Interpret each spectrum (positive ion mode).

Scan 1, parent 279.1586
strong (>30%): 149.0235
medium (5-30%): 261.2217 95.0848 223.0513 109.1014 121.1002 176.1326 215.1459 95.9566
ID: Ion C16H23O4+, likely [M+H]+ of C16H22O4; structure open. Confidence 0.91. Observed at 2369 s.
Ranked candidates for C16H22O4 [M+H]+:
Dibutyl phthalate, CCCCOC(=O)c1ccccc1C(=O)OCCCC: 0.30
Diisobutyl phthalate, CC(C)COC(=O)c1ccccc1C(=O)OCC(C)C: 0.09
Octyl hydrogen phthalate, CCCCCCCCOC(=O)c1ccccc1C(=O)O: 0.04
not listed: 0.57
Fragment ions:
95.0848: C7H11+
109.1014: C8H13+
149.0235: C8H5O3+

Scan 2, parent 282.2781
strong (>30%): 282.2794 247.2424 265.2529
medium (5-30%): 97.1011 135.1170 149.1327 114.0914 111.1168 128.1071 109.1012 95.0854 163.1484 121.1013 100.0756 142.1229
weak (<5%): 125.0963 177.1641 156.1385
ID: FA 18:1 amide, C18H35NO, [M+H]+ (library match). Observed at 2257 s.
Fragment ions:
95.0854: C7H11+
97.1011: C7H13+
100.0756: C5H10NO+
109.1012: C8H13+
111.1168: C8H15+
114.0914: C6H12NO+
121.1013: C9H13+
125.0963: C8H13O+
128.1071: C7H14NO+
135.1170: C10H15+
142.1229: C8H16NO+
149.1327: C11H17+
156.1385: C9H18NO+
247.2424: C18H31+ (loss of H2O + NH3)
265.2529: C18H33O+ (loss of NH3)
282.2794: C18H36NO+ precursor

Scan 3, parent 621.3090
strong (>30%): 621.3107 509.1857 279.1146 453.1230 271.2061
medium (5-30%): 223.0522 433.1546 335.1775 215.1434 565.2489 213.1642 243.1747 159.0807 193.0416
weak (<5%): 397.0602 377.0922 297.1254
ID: Ion C33H51O7P2+, likely [M+H]+ of C33H50O7P2; structure open. Class: Benzene and substituted derivatives. Confidence 0.96. Observed at 2264 s.
Ranked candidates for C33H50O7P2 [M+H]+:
CC(C)(C)c1ccc(OP2OCC3(CO2)COP(=O)(Oc2ccc(C(C)(C)C)cc2C(C)(C)C)OC3)c(C(C)(C)C)c1: 0.30
CC(C)(C)c1ccc(OP2(=O)OCC3(CO2)COP(=O)(c2ccc(C(C)(C)C)cc2C(C)(C)C)OC3)c(C(C)(C)C)c1 (in silico): 0.04
not listed: 0.66
Fragment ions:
159.0807: C11H11O+
213.1642: C16H21+
215.1434: C15H19O+
223.0522: C11H12O3P+
243.1747: C17H23O+
271.2061: C19H27O+
279.1146: C15H20O3P+
297.1254: C15H22O4P+
335.1775: C19H28O3P+
377.0922: C15H23O7P2+
397.0602: C17H19O7P2+
433.1546: C19H31O7P2+
453.1230: C21H27O7P2+
509.1857: C25H35O7P2+
565.2489: C29H43O7P2+ (loss of C4H8)
621.3107: C33H51O7P2+ precursor

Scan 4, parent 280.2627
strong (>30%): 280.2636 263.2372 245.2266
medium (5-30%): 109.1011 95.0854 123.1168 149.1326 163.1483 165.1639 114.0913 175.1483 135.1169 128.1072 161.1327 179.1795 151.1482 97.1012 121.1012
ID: Ion formula C18H34NO+; adduct and structure open. Class: Fatty Acyls. Confidence 1.00. Observed at 2297 s.
Fragment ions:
95.0854: C7H11+
97.1012: C7H13+
109.1011: C8H13+
114.0913: C6H12NO+
121.1012: C9H13+
123.1168: C9H15+
128.1072: C7H14NO+
135.1169: C10H15+
149.1326: C11H17+
151.1482: C11H19+
163.1483: C12H19+
165.1639: C12H21+
179.1795: C13H23+
245.2266: C18H29+ (loss of H2O + NH3)
263.2372: C18H31O+ (loss of NH3)
280.2636: C18H34NO+ precursor

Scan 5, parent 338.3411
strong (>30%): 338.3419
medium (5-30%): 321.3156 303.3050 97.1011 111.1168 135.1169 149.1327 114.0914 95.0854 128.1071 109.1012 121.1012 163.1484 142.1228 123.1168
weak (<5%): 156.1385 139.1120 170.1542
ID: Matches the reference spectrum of FA 22:1 amide: C22H43NO, ion [M+H]+. Observed at 2359 s.
Fragment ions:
97.1011: C7H13+
109.1012: C8H13+
111.1168: C8H15+
114.0914: C6H12NO+
121.1012: C9H13+
123.1168: C9H15+
128.1071: C7H14NO+
135.1169: C10H15+
139.1120: C9H15O+
142.1228: C8H16NO+
149.1327: C11H17+
156.1385: C9H18NO+
163.1484: C12H19+
170.1542: C10H20NO+
303.3050: C22H39+ (loss of H2O + NH3)
321.3156: C22H41O+ (loss of NH3)
338.3419: C22H44NO+ precursor

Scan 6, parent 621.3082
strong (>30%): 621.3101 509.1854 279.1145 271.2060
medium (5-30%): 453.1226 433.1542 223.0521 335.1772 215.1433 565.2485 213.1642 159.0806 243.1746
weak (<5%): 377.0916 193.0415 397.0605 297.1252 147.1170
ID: Ion C33H51O7P2+, likely [M+H]+ of C33H50O7P2; structure open. Class: Benzene and substituted derivatives. Confidence 0.96. Observed at 2331 s.
Ranked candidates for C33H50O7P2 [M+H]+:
CC(C)(C)c1ccc(OP2OCC3(CO2)COP(=O)(Oc2ccc(C(C)(C)C)cc2C(C)(C)C)OC3)c(C(C)(C)C)c1: 0.30
CC(C)(C)c1ccc(OP2(=O)OCC3(CO2)COP(=O)(c2ccc(C(C)(C)C)cc2C(C)(C)C)OC3)c(C(C)(C)C)c1 (in silico): 0.04
not listed: 0.66
Fragment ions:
147.1170: C11H15+
159.0806: C11H11O+
213.1642: C16H21+
215.1433: C15H19O+
223.0521: C11H12O3P+
243.1746: C17H23O+
271.2060: C19H27O+
279.1145: C15H20O3P+
297.1252: C15H22O4P+
335.1772: C19H28O3P+
377.0916: C15H23O7P2+
397.0605: C17H19O7P2+
433.1542: C19H31O7P2+
453.1226: C21H27O7P2+
509.1854: C25H35O7P2+
565.2485: C29H43O7P2+ (loss of C4H8)
621.3101: C33H51O7P2+ precursor

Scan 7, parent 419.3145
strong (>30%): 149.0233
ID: Ion C26H43O4+, likely [M+H]+ of C26H42O4; structure open. Confidence 0.90. Observed at 2250 s.
Ranked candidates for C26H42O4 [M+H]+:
Diisononyl phthalate, CC(C)CCCCCCOC(=O)c1ccccc1C(=O)OCCCCCCC(C)C: 0.30
CCCCC(C)COC(=O)c1ccccc1C(=O)OCCC(C)CC(C)CCCC: 0.07
Dinonyl phthalate, CCCCCCCCCOC(=O)c1ccccc1C(=O)OCCCCCCCCC: 0.05
Octyl decyl phthalate, CCCCCCCCCCOC(=O)c1ccccc1C(=O)OCCCCCCCC: 0.05
1-O-heptyl 2-O-(9-methyldecyl) benzene-1,2-dicarboxylate, CCCCCCCOC(=O)c1ccccc1C(=O)OCCCCCCCCC(C)C: 0.04
not listed: 0.49
Fragment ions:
149.0233: C8H5O3+

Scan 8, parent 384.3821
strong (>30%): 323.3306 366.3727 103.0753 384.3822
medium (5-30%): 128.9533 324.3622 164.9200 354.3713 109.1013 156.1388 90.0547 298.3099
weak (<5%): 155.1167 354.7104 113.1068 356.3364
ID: Ion C24H50NO2+, likely [M+H]+ of C24H49NO2; structure open. Confidence 0.85. Observed at 2379 s.
Fragment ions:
90.0547: C3H8NO2+
103.0753: C5H11O2+
109.1013: C8H13+
156.1388: C9H18NO+
298.3099: C19H40NO+ (loss of C5H10O)
323.3306: C22H43O+ (loss of C2H7NO)
324.3622: C22H46N+ (loss of C2H4O2)
366.3727: C24H48NO+ (loss of H2O)
384.3822: C24H50NO2+ precursor

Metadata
Organism: Homo sapiens
Mass spectrometer: LTQ Orbitrap Velos
Study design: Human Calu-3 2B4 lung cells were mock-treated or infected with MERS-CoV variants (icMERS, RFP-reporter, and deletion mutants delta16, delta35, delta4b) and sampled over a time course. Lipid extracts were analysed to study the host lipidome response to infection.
Sample metadata: treatment: MERS-CoV delta4b mutant infection; material: Calu-3 2B4 cells; time: 12 hours; method: lipidomics, positive mode
Project: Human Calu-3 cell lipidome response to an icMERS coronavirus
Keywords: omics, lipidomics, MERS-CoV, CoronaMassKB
